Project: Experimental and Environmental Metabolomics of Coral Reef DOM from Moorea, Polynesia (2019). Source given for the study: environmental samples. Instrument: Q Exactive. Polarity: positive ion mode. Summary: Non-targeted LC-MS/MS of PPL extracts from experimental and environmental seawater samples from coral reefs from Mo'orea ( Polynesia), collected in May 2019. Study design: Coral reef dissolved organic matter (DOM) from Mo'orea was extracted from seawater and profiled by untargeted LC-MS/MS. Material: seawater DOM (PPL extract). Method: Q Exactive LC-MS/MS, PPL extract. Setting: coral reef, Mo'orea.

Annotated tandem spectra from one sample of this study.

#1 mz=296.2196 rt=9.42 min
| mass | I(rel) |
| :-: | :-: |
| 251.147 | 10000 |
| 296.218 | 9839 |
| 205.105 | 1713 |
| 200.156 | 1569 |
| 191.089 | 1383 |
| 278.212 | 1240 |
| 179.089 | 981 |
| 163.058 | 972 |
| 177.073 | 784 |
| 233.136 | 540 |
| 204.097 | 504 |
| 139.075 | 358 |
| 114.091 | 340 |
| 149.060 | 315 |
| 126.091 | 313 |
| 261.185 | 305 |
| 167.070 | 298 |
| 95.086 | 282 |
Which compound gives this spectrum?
No annotation.

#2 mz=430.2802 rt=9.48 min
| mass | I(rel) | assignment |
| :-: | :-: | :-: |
| 241.144 | 10000 | C13H21O4+ |
| 223.133 | 2759 | C13H19O3+ |
| 239.128 | 1290 | C13H19O4+ |
| 205.123 | 1216 | C13H17O2+ |
| 395.243 | 1093 | C22H35O6+ |
| 211.133 | 1085 | C12H19O3+ |
| 97.065 | 1022 | C6H9O+ |
| 101.060 | 967 | C5H9O2+ |
| 163.112 | 826 | C11H15O+ |
| 111.081 | 815 | C7H11O+ |
| 127.075 | 772 | C7H11O2+ |
| 107.086 | 746 | C8H11+ |
| 99.044 | 737 | C5H7O2+ |
| 167.107 | 633 | C10H15O2+ |
| 145.101 | 606 | C11H13+ |
| 179.107 | 540 | C11H15O2+ |
| 121.101 | 528 |  |
| 109.065 | 527 | C7H9O+ |
What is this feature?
Likely formula C22H36O7 ([M+NH4]+, ion C22H40NO7+). Confidence 0.99.

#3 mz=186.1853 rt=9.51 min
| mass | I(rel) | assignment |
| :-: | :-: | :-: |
| 186.185 | 10000 | C11H24NO+ (precursor) |
| 130.159 | 2200 | C8H20N+ |
| 130.123 | 1193 | C7H16NO+ |
| 104.079 | 236 |  |
| 102.091 | 69 |  |
| 81.070 | 66 |  |
Best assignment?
Likely formula C11H23NO ([M+H]+, ion C11H24NO+). Likely class: Carboxylic acids and derivatives. Confidence 0.99.
Ranked candidates for C11H23NO [M+H]+: 20% N,N-dibutylpropanamide, CCCCN(CCCC)C(=O)CC; 80% something else

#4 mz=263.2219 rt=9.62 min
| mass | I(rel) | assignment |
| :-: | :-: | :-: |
| 89.060 | 10000 |  |
| 151.097 | 4041 | C6H15O4+ |
| 189.074 | 2544 |  |
| 175.058 | 1990 |  |
| 133.086 | 1674 |  |
| 245.152 | 1627 |  |
| 107.086 | 1464 | C8H11+ |
| 95.086 | 1389 | C7H11+ |
| 121.101 | 1344 |  |
| 135.117 | 1257 | C10H15+ |
| 81.070 | 1219 | C6H9+ |
| 203.088 | 1135 |  |
| 119.086 | 1116 | C9H11+ |
| 133.101 | 1112 |  |
| 245.189 | 1056 |  |
| 109.101 | 1049 | C8H13+ |
| 145.101 | 1044 |  |
| 93.070 | 1016 | C7H9+ |
What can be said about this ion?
Likely formula C14H30O4 ([M+H]+, ion C14H31O4+). Likely class: Organooxygen compounds. Confidence 0.96.
Ranked candidates for C14H30O4 [M+H]+: 14% 2-[2-(2-octoxyethoxy)ethoxy]ethanol, CCCCCCCCOCCOCCOCCO; 86% something else

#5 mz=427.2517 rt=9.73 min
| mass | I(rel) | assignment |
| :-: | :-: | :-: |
| 269.157 | 10000 | C15H25O2S+ |
| 107.086 | 6196 | C8H11+ |
| 147.117 | 5962 | C11H15+ |
| 179.089 | 4165 | C11H15S+ |
| 161.133 | 3523 | C12H17+ |
| 121.101 | 3311 |  |
| 427.253 | 3042 | C23H39O5S+ (precursor) |
| 95.086 | 3010 | C7H11+ |
| 99.044 | 2976 | C5H7O2+ |
| 251.146 | 2791 | C15H23OS+ |
| 201.164 | 2510 | C15H21+ |
| 159.117 | 2456 | C12H15+ |
| 133.101 | 2302 |  |
| 119.086 | 2268 | C9H11+ |
| 175.148 | 2130 | C13H19+ |
| 91.021 | 2126 | C3H7OS+ |
| 135.117 | 2097 | C10H15+ |
| 211.133 | 2035 | C12H19O3+ |
Annotation?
Ion formula probably C23H39O5S+. Confidence 0.56.

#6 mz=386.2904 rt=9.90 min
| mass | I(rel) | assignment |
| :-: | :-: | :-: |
| 337.238 | 10000 | C20H33O4+ |
| 319.227 | 7402 | C20H31O3+ |
| 301.216 | 4756 | C20H29O2+ |
| 151.112 | 3877 | C10H15O+ |
| 209.154 | 3743 | C13H21O2+ |
| 173.133 | 2581 | C13H17+ |
| 95.086 | 2461 | C7H11+ |
| 123.080 | 2417 |  |
| 283.206 | 2300 | C20H27O+ |
| 179.107 | 2169 | C11H15O2+ |
| 107.086 | 2123 | C8H11+ |
| 85.065 | 1997 | C5H9O+ |
| 191.143 | 1964 | C13H19O+ |
| 386.287 | 1835 | C21H40NO5+ (precursor) |
| 159.117 | 1792 | C12H15+ |
| 293.211 | 1733 | C18H29O3+ |
| 133.101 | 1692 |  |
| 121.101 | 1620 |  |
Identity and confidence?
The ion is C21H40NO5+. Confidence 0.99.

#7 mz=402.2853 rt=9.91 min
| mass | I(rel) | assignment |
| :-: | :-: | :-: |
| 181.122 | 10000 | C11H17O2+ |
| 123.081 | 5112 |  |
| 163.112 | 2515 | C11H15O+ |
| 121.101 | 1963 |  |
| 145.101 | 1600 | C11H13+ |
| 199.133 | 1515 | C11H19O3+ |
| 85.065 | 1188 | C5H9O+ |
| 185.117 | 1102 | C10H17O3+ |
| 111.081 | 1088 | C7H11O+ |
| 105.070 | 1064 | C8H9+ |
| 99.081 | 1010 | C6H11O+ |
| 167.107 | 603 | C10H15O2+ |
| 95.086 | 569 | C7H11+ |
| 81.070 | 565 | C6H9+ |
| 139.112 | 563 | C9H15O+ |
| 93.070 | 530 | C7H9+ |
| 141.091 | 513 | C8H13O2+ |
| 183.102 | 513 | C10H15O3+ |
Annotation?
Likely formula C21H36O6 ([M+NH4]+, ion C21H40NO6+). Confidence 0.90.

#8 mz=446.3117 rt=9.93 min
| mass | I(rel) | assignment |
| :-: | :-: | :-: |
| 207.138 | 10000 | C13H19O2+ |
| 225.149 | 2949 | C13H21O3+ |
| 121.065 | 2496 | C8H9O+ |
| 397.259 | 1918 | C22H37O6+ |
| 189.128 | 1600 | C13H17O+ |
| 109.065 | 1515 | C7H9O+ |
| 97.065 | 1124 | C6H9O+ |
| 147.117 | 1119 | C11H15+ |
| 125.096 | 939 | C8H13O+ |
| 161.133 | 898 | C12H17+ |
| 123.081 | 887 |  |
| 95.086 | 847 | C7H11+ |
| 93.070 | 770 | C7H9+ |
| 195.138 | 770 | C12H19O2+ |
| 107.086 | 768 | C8H11+ |
| 119.086 | 754 | C9H11+ |
| 236.149 | 723 | C10H22NO5+ |
| 105.070 | 718 | C8H9+ |
What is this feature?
Likely formula C23H40O7 ([M+NH4]+, ion C23H44NO7+). Confidence 0.97.

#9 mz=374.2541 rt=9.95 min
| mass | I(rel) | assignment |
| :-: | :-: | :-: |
| 153.091 | 10000 | C9H13O2+ |
| 171.102 | 3643 | C9H15O3+ |
| 111.081 | 1649 | C7H11O+ |
| 195.102 | 426 | C11H15O3+ |
| 95.049 | 334 |  |
What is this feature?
Likely formula C19H32O6 ([M+NH4]+, ion C19H36NO6+). Confidence 0.92.

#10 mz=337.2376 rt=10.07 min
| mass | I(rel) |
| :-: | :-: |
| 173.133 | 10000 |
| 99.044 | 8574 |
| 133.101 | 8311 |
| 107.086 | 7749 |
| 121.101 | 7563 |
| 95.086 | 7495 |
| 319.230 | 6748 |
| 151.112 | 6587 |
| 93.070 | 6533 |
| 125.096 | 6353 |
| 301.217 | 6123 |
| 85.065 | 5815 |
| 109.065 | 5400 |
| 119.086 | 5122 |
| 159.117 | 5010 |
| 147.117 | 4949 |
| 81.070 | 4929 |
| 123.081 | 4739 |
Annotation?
No annotation.

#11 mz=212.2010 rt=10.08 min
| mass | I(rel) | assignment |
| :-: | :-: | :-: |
| 212.201 | 10000 | C13H26NO+ (precursor) |
| 83.049 | 5903 | C5H7O+ |
| 130.159 | 4600 | C8H20N+ |
| 156.102 | 407 |  |
| 156.139 | 360 | C9H18NO+ |
| 150.063 | 355 |  |
| 106.037 | 180 |  |
| 167.154 | 144 |  |
| 105.033 | 134 |  |
| 180.089 | 133 |  |
| 134.105 | 123 |  |
What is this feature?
Likely formula C13H25NO ([M+H]+, ion C13H26NO+). Confidence 0.98.
Ranked candidates for C13H25NO [M+H]+: 14% CCCCCCCCNC(=O)C=C(C)C (in silico); 7% N,N-dibutyl-3-methylbut-2-enamide, CCCCN(CCCC)C(=O)C=C(C)C; 79% something else

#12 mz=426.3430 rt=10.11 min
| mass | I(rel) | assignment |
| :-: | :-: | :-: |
| 89.060 | 10000 | C4H9O2+ |
| 133.086 | 5369 |  |
| 113.042 | 5005 |  |
| 85.065 | 4149 | C5H9O+ |
| 107.086 | 4064 | C8H11+ |
| 167.107 | 4031 | C10H15O2+ |
| 149.096 | 3572 |  |
| 95.049 | 3554 | C6H7O+ |
| 109.065 | 3359 | C7H9O+ |
| 121.101 | 2813 |  |
| 95.086 | 2599 | C7H11+ |
| 99.044 | 2541 | C5H7O2+ |
| 93.070 | 2474 | C7H9+ |
| 81.070 | 2233 | C6H9+ |
| 119.086 | 2190 | C9H11+ |
| 123.081 | 2183 |  |
| 153.091 | 2179 | C9H13O2+ |
| 409.316 | 2163 | C21H45O7+ |
Which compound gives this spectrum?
Likely formula C21H44O7 ([M+NH4]+, ion C21H48NO7+). Likely class: Organooxygen compounds. Confidence 0.95.
Ranked candidates for C21H44O7 [M+NH4]+: 18% CCCCCCCCCOCCOCCOCCOCCOCCOCCO; 82% something else

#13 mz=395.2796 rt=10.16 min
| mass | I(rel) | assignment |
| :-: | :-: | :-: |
| 207.175 | 10000 | C14H23O+ |
| 139.112 | 9430 | C9H15O+ |
| 189.112 | 7079 | C9H17O4+ |
| 189.164 | 6882 | C14H21+ |
| 125.096 | 5151 | C8H13O+ |
| 395.282 | 4042 | C23H39O5+ (precursor) |
| 99.044 | 3770 | C5H7O2+ |
| 97.101 | 3428 | C7H13+ |
| 107.086 | 3391 | C8H11+ |
| 137.096 | 3280 | C9H13O+ |
| 119.086 | 3267 | C9H11+ |
| 133.101 | 2957 |  |
| 109.101 | 2930 | C8H13+ |
| 377.268 | 2831 | C23H37O4+ |
| 95.086 | 2800 | C7H11+ |
| 109.065 | 2739 | C7H9O+ |
| 171.102 | 2496 | C9H15O3+ |
| 93.070 | 2358 | C7H9+ |
What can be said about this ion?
The ion is C23H39O5+. Confidence 0.97.

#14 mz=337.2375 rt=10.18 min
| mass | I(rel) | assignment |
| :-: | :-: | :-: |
| 121.101 | 10000 |  |
| 95.086 | 8257 | C7H11+ |
| 151.112 | 7676 | C10H15O+ |
| 107.086 | 7651 | C8H11+ |
| 133.101 | 7139 |  |
| 319.230 | 6191 |  |
| 301.216 | 5830 | C20H29O2+ |
| 119.086 | 5410 | C9H11+ |
| 109.101 | 5244 | C8H13+ |
| 159.117 | 5122 | C12H15+ |
| 147.117 | 5078 | C11H15+ |
| 93.070 | 5015 | C7H9+ |
| 175.148 | 4907 |  |
| 161.133 | 4722 | C12H17+ |
| 173.133 | 4663 | C13H17+ |
| 81.070 | 4609 | C6H9+ |
| 109.065 | 4302 | C7H9O+ |
| 135.117 | 4116 | C10H15+ |
What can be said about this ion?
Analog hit: FA 18:2;O3 | [M+H-2H2O]+ | delta +44.0262 | +C2H4O. 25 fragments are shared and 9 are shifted. That gives C20H33O4+. Treat the relationship as a lead only.

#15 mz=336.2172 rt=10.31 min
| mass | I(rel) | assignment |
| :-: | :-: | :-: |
| 179.070 | 10000 | C10H11O3+ |
| 207.065 | 8979 | C11H11O4+ |
| 263.128 | 8462 | C15H19O4+ |
| 161.060 | 5659 | C10H9O2+ |
| 319.191 | 5029 | C19H27O4+ |
| 301.180 | 4824 | C19H25O3+ |
| 301.099 | 2380 |  |
| 301.217 | 2275 |  |
| 217.123 | 2164 | C14H17O2+ |
| 109.065 | 2035 | C7H9O+ |
| 219.175 | 1968 | C15H23O+ |
| 291.177 | 1722 |  |
| 245.117 | 1644 |  |
| 81.070 | 1553 | C6H9+ |
| 166.099 | 1534 | C10H14O2+• |
| 151.075 | 1490 | C9H11O2+ |
| 107.086 | 1301 | C8H11+ |
| 147.117 | 1249 | C11H15+ |
Identity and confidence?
Likely formula C19H26O4 ([M+NH4]+, ion C19H30NO4+). Confidence 0.92.

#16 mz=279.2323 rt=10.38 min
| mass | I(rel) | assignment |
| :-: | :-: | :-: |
| 151.112 | 10000 | C10H15O+ |
| 125.096 | 6752 | C8H13O+ |
| 81.070 | 5123 | C6H9+ |
| 163.058 | 4454 |  |
| 93.070 | 4198 | C7H9+ |
| 107.086 | 4198 | C8H11+ |
| 95.086 | 3877 | C7H11+ |
| 111.081 | 3718 | C7H11O+ |
| 123.081 | 3718 |  |
| 133.101 | 3715 |  |
| 191.089 | 3347 |  |
| 119.086 | 3303 | C9H11+ |
| 177.074 | 3099 |  |
| 121.101 | 3078 |  |
| 149.096 | 3003 |  |
| 261.184 | 3003 |  |
| 105.070 | 2864 | C8H9+ |
| 179.107 | 2640 | C11H15O2+ |
Identity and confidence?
The ion is C18H31O2+. Confidence 1.00.

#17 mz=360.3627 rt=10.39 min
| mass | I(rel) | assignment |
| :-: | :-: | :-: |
| 360.363 | 10000 | C25H46N+ (precursor) |
| 91.054 | 3760 | C7H7+ |
| 268.300 | 2261 | C18H38N+ |
| 143.107 | 623 |  |
| 163.076 | 345 |  |
| 125.096 | 233 |  |
| 200.165 | 204 |  |
| 186.149 | 199 |  |
| 107.086 | 189 | C8H11+ |
| 154.123 | 172 |  |
| 168.139 | 164 |  |
| 105.034 | 163 |  |
| 95.086 | 143 |  |
| 109.101 | 143 |  |
| 343.231 | 127 |  |
| 225.149 | 114 |  |
| 119.086 | 113 |  |
| 81.070 | 108 |  |
What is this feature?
[M]+ of C25H46N: Cetalkonium, CCCCCCCCCCCCCCCC[N+](C)(C)Cc1ccccc1, or an isomer much like it. Likely class: Benzene and substituted derivatives. Confidence 0.92.
Ranked candidates for C25H46N [M]+: 92% Cetalkonium, CCCCCCCCCCCCCCCC[N+](C)(C)Cc1ccccc1; 8% something else

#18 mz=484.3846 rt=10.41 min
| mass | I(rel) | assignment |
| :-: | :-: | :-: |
| 89.060 | 10000 | C4H9O2+ |
| 133.086 | 5918 |  |
| 85.101 | 2389 | C6H13+ |
| 177.112 | 1713 | C8H17O4+ |
| 467.358 | 1561 | C24H51O8+ |
| 327.202 | 1216 | C14H31O8+ |
| 229.216 | 776 | C14H29O2+ |
| 117.091 | 486 | C6H13O2+ |
| 273.242 | 469 |  |
| 87.044 | 355 |  |
| 83.086 | 329 |  |
| 221.137 | 306 |  |
| 107.086 | 298 |  |
| 167.107 | 296 |  |
| 149.096 | 287 |  |
| 141.164 | 266 |  |
| 109.065 | 264 |  |
| 121.101 | 247 |  |
Identity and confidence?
Likely formula C24H50O8 ([M+NH4]+, ion C24H54NO8+). Likely class: Organooxygen compounds. Confidence 0.99.
Ranked candidates for C24H50O8 [M+NH4]+: 50% CCCCCCCCCCOCCOCCOCCOCCOCCOCCOCCO; 50% something else

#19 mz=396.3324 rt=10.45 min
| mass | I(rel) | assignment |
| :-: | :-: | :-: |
| 89.060 | 10000 | C4H9O2+ |
| 133.086 | 5953 |  |
| 379.306 | 3376 | C20H43O6+ |
| 239.149 | 2927 | C10H23O6+ |
| 85.101 | 2222 | C6H13+ |
| 177.112 | 1134 | C8H17O4+ |
| 229.217 | 678 |  |
| 186.149 | 468 | C10H20NO2+ |
| 151.097 | 439 | C6H15O4+ |
| 154.123 | 368 |  |
| 83.086 | 342 |  |
| 95.086 | 334 |  |
| 195.123 | 293 |  |
| 140.107 | 289 |  |
| 273.243 | 280 |  |
| 141.164 | 253 |  |
| 81.070 | 217 |  |
| 117.091 | 217 |  |
Identity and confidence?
Likely formula C20H42O6 ([M+NH4]+, ion C20H46NO6+). Likely class: Organooxygen compounds. Confidence 0.95.
Ranked candidates for C20H42O6 [M+NH4]+: 52% 2-[2-[2-[2-(2-decoxyethoxy)ethoxy]ethoxy]ethoxy]ethanol, CCCCCCCCCCOCCOCCOCCOCCOCCO; 6% CCCCC(C)CCCCOCCOCCOCCOCCOCCO; 5% CCCCCCC(C)CCOCCOCCOCCOCCOCCO; 4% CC(C)CCCCCCCOCCOCCOCCOCCOCCO; 4% CCCCCC(C)CCCOCCOCCOCCOCCOCCO; 29% something else

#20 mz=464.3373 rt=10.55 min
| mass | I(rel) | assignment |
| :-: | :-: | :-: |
| 203.143 | 10000 | C14H19O+ |
| 257.190 | 4932 | C18H25O+ |
| 215.143 | 1719 | C15H19O+ |
| 161.133 | 1479 | C12H17+ |
| 275.201 | 961 | C18H27O2+ |
| 107.086 | 563 | C8H11+ |
| 149.096 | 541 |  |
| 175.112 | 538 | C12H15O+ |
| 233.154 | 508 | C15H21O2+ |
| 161.096 | 497 | C11H13O+ |
| 167.107 | 444 | C10H15O2+ |
| 85.065 | 431 | C5H9O+ |
| 229.159 | 427 | C16H21O+ |
| 185.133 | 417 | C14H17+ |
| 109.065 | 406 | C7H9O+ |
| 95.086 | 392 |  |
| 239.180 | 389 |  |
| 151.112 | 387 |  |
Annotation?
The ion is C27H46NO5+. Confidence 0.96.

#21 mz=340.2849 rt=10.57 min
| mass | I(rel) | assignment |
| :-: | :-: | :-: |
| 140.107 | 10000 |  |
| 158.118 | 9473 | C8H16NO2+ |
| 305.248 | 5186 | C20H33O2+ |
| 323.258 | 3669 | C20H35O3+ |
| 163.112 | 3572 | C11H15O+ |
| 219.175 | 3340 |  |
| 95.086 | 2947 | C7H11+ |
| 217.159 | 2322 |  |
| 235.206 | 2117 | C16H27O+ |
| 287.237 | 2100 | C20H31O+ |
| 215.180 | 2069 |  |
| 233.190 | 1743 |  |
| 161.133 | 1722 | C12H17+ |
| 201.164 | 1694 |  |
| 97.101 | 1670 | C7H13+ |
| 147.117 | 1620 | C11H15+ |
| 217.195 | 1451 |  |
| 295.209 | 1121 |  |
What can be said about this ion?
The ion is C20H38NO3+. Confidence 0.99.

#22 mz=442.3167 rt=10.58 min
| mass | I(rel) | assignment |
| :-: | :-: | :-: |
| 181.122 | 10000 | C11H17O2+ |
| 95.049 | 7783 | C6H7O+ |
| 109.065 | 4258 | C7H9O+ |
| 107.086 | 1414 | C8H11+ |
| 121.101 | 1379 |  |
| 95.086 | 1365 | C7H11+ |
| 163.112 | 1350 | C11H15O+ |
| 93.070 | 1267 | C7H9+ |
| 235.170 | 1242 | C15H23O2+ |
| 125.096 | 1223 | C8H13O+ |
| 81.070 | 1222 | C6H9+ |
| 109.101 | 1179 | C8H13+ |
| 167.107 | 1117 | C10H15O2+ |
| 85.065 | 1111 | C5H9O+ |
| 111.081 | 1093 | C7H11O+ |
| 133.101 | 938 |  |
| 123.117 | 924 | C9H15+ |
| 253.181 | 881 | C15H25O3+ |
What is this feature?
Ion formula probably C24H44NO6+. Confidence 0.88.

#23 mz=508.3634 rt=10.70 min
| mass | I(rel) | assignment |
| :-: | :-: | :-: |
| 125.096 | 10000 | C8H13O+ |
| 235.170 | 5205 | C15H23O2+ |
| 143.107 | 4404 | C8H15O2+ |
| 95.049 | 4312 | C6H7O+ |
| 107.086 | 3430 | C8H11+ |
| 113.060 | 3279 | C6H9O2+ |
| 121.101 | 2976 |  |
| 111.081 | 2394 | C7H11O+ |
| 253.180 | 2209 | C15H25O3+ |
| 221.154 | 1982 | C14H21O2+ |
| 93.070 | 1802 | C7H9+ |
| 217.159 | 1724 | C15H21O+ |
| 109.065 | 1704 | C7H9O+ |
| 301.217 | 1641 | C20H29O2+ |
| 149.096 | 1627 |  |
| 167.107 | 1624 | C10H15O2+ |
| 247.170 | 1484 | C16H23O2+ |
| 119.086 | 1472 | C9H11+ |
What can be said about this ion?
The ion is C29H50NO6+. Confidence 0.99.

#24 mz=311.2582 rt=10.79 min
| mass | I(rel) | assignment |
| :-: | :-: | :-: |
| 293.248 | 10000 | C19H33O2+ |
| 95.086 | 4935 | C7H11+ |
| 121.101 | 4131 |  |
| 109.101 | 3525 | C8H13+ |
| 81.070 | 3451 | C6H9+ |
| 135.117 | 3001 | C10H15+ |
| 275.237 | 2929 | C19H31O+ |
| 107.086 | 2464 | C8H11+ |
| 123.117 | 2007 | C9H15+ |
| 93.070 | 1894 | C7H9+ |
| 97.065 | 1790 | C6H9O+ |
| 83.086 | 1437 | C6H11+ |
| 149.133 | 1336 | C11H17+ |
| 294.144 | 1244 |  |
| 175.148 | 1209 |  |
| 97.101 | 1178 | C7H13+ |
| 161.133 | 980 | C12H17+ |
| 133.101 | 978 |  |
Annotation?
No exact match. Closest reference: FA 20:2 ([M+H]+ 309.2788), shifted by +1.9793 (+O -CH2). 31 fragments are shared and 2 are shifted. Likely C19H34O3, observed as [M+H]+. Treat the relationship as a lead only.

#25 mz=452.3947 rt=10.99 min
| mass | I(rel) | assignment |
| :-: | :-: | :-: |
| 89.060 | 10000 |  |
| 133.086 | 7982 |  |
| 407.337 | 7213 | C22H47O6+ |
| 239.149 | 6439 | C10H23O6+ |
| 107.086 | 3745 | C8H11+ |
| 149.023 | 3553 |  |
| 163.112 | 3219 | C11H15O+ |
| 154.123 | 2784 | C9H16NO+ |
| 95.086 | 2549 | C7H11+ |
| 93.070 | 2428 | C7H9+ |
| 85.065 | 2317 | C5H9O+ |
| 81.070 | 2109 | C6H9+ |
| 133.101 | 2060 |  |
| 85.101 | 2019 | C6H13+ |
| 109.101 | 1922 | C8H13+ |
| 121.102 | 1870 |  |
| 167.107 | 1826 | C10H15O2+ |
| 119.085 | 1781 | C9H11+ |
Which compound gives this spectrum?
The ion is C24H54NO6+. Likely class: Organooxygen compounds. Confidence 0.99.

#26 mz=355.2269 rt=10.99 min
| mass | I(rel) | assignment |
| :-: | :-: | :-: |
| 281.154 | 10000 | C19H21O2+ |
| 239.143 | 6875 | C17H19O+ |
| 299.164 | 6211 | C19H23O3+ |
| 271.170 | 1509 | C18H23O2+ |
| 81.070 | 1490 | C6H9+ |
| 95.086 | 1450 | C7H11+ |
| 172.170 | 1442 |  |
| 337.217 | 1270 | C23H29O2+ |
| 173.173 | 1190 |  |
| 215.107 | 1190 | C14H15O2+ |
| 173.096 | 1151 | C12H13O+ |
| 121.101 | 1034 |  |
| 229.158 | 975 | C16H21O+ |
| 109.101 | 911 | C8H13+ |
| 127.112 | 854 | C8H15O+ |
| 107.086 | 837 | C8H11+ |
| 257.154 | 823 | C17H21O2+ |
| 109.065 | 770 | C7H9O+ |
Identity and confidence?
The ion is C23H31O3+. Confidence 1.00.

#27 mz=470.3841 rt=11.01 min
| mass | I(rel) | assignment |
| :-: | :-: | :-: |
| 109.101 | 10000 | C8H13+ |
| 298.274 | 9487 | C18H36NO2+ |
| 81.070 | 9292 | C6H9+ |
| 95.086 | 9185 | C7H11+ |
| 121.101 | 6973 |  |
| 263.237 | 6646 | C18H31O+ |
| 280.264 | 6489 | C18H34NO+ |
| 172.133 | 6372 | C9H18NO2+ |
| 85.065 | 5957 | C5H9O+ |
| 107.086 | 5952 | C8H11+ |
| 245.227 | 5679 | C18H29+ |
| 151.112 | 5625 | C10H15O+ |
| 133.101 | 5498 |  |
| 93.070 | 5415 | C7H9+ |
| 97.101 | 5308 | C7H13+ |
| 119.086 | 5273 | C9H11+ |
| 83.086 | 5161 | C6H11+ |
| 125.096 | 4890 | C8H13O+ |
What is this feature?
Ion formula probably C27H52NO5+. Confidence 0.84.

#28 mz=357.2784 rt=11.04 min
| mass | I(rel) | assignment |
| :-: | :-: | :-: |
| 95.086 | 10000 | C7H11+ |
| 109.101 | 7367 | C8H13+ |
| 81.070 | 7336 | C6H9+ |
| 229.200 | 6851 |  |
| 176.151 | 5601 |  |
| 175.148 | 5030 | C13H19+ |
| 93.070 | 4745 | C7H9+ |
| 322.282 | 4684 |  |
| 312.243 | 4232 |  |
| 121.101 | 4144 |  |
| 228.195 | 4141 |  |
| 194.162 | 4129 |  |
| 83.086 | 3902 | C6H11+ |
| 107.085 | 3871 | C8H11+ |
| 119.085 | 3701 | C9H11+ |
| 85.065 | 3513 | C5H9O+ |
| 97.101 | 3313 | C7H13+ |
| 135.116 | 3161 | C10H15+ |
Identity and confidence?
The ion is C24H37O2+. Confidence 0.99.

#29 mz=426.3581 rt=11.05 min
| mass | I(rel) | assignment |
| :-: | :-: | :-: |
| 95.049 | 10000 | C6H7O+ |
| 113.060 | 6992 | C6H9O2+ |
| 221.154 | 6976 | C14H21O2+ |
| 121.101 | 3651 |  |
| 203.143 | 2358 | C14H19O+ |
| 239.165 | 2339 | C14H23O3+ |
| 97.065 | 2261 | C6H9O+ |
| 95.086 | 2154 | C7H11+ |
| 107.086 | 2143 | C8H11+ |
| 81.070 | 1959 | C6H9+ |
| 391.322 | 1950 | C25H43O3+ |
| 125.096 | 1854 | C8H13O+ |
| 93.070 | 1804 | C7H9+ |
| 85.065 | 1749 | C5H9O+ |
| 109.101 | 1718 | C8H13+ |
| 149.133 | 1669 | C11H17+ |
| 147.117 | 1596 | C11H15+ |
| 159.117 | 1513 | C12H15+ |
Which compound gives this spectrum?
The ion is C25H48NO4+. Confidence 0.94.
